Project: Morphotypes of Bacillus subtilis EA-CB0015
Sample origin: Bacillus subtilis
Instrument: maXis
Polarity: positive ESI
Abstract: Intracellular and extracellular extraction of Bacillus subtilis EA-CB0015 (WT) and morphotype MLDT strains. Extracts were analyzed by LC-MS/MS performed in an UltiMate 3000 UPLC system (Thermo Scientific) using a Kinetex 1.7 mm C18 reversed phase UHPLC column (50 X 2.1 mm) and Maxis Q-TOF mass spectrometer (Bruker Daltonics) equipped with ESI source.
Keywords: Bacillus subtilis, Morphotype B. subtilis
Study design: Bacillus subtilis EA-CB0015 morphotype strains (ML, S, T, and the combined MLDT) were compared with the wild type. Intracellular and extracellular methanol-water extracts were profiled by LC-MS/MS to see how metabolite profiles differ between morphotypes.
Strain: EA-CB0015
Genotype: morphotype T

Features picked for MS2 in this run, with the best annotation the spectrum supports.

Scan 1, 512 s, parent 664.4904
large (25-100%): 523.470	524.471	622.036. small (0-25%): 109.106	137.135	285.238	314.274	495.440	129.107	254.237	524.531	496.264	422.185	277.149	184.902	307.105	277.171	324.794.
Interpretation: Level 3: PE 30:0 | C35H70NO8P | [M+H]+.
Annotated peaks: m/z 523.470 C33H63O4+ (loss of C2H8NO4P); m/z 495.440 C31H59O4+ (loss of C4H12NO4P)

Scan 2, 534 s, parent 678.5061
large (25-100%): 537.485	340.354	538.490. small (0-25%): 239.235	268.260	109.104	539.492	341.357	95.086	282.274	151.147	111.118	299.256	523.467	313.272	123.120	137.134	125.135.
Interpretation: Level 3: PE 31:0 | C36H72NO8P | [M+H]+. Only the total of carbons and double bonds is known.
Annotated peaks: m/z 299.256 C18H35O3+; m/z 111.118 C8H15+; m/z 95.086 C7H11+

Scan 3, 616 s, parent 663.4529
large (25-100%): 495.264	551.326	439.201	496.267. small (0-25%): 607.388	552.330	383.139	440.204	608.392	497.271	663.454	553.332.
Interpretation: Putatively Tris(2,4-di-tert-butylphenyl)phosphate (C42H63O4P, [M+H]+): CC(C)(C)c1ccc(OP(=O)(Oc2ccc(C(C)(C)C)cc2C(C)(C)C)Oc2ccc(C(C)(C)C)cc2C(C)(C)C)c(C(C)(C)C)c1.
Annotated peaks: m/z 663.454 precursor; m/z 607.388 C38H56O4P+ (loss of C4H8); m/z 551.326 C34H48O4P+ (loss of C8H16); m/z 495.264 C30H40O4P+ (loss of C12H24); m/z 439.201 C26H32O4P+; m/z 383.139 C22H24O4P+

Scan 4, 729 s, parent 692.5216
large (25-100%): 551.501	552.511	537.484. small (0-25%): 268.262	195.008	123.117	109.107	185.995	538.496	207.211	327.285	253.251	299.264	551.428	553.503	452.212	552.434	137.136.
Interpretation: Lipid: PE 32:0 (C37H74NO8P, [M+H]+).
Annotated peaks: m/z 551.501 C35H67O4+ (loss of C2H8NO4P); m/z 268.262 C17H34NO+; m/z 253.251 C17H33O+; m/z 207.211 C15H27+; m/z 185.995 C6H5NO4P+; m/z 123.117 C9H15+

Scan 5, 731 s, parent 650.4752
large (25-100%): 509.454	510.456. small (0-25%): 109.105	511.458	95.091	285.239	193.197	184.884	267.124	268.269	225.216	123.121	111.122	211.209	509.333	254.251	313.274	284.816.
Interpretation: phosphatidylethanolamine; PE 29:0; C34H68NO8P; [M+H]+.
Annotated peaks: m/z 509.454 C32H61O4+ (loss of C2H8NO4P); m/z 313.274 C19H37O3+; m/z 267.124 C14H19O5+; m/z 193.197 C14H25+
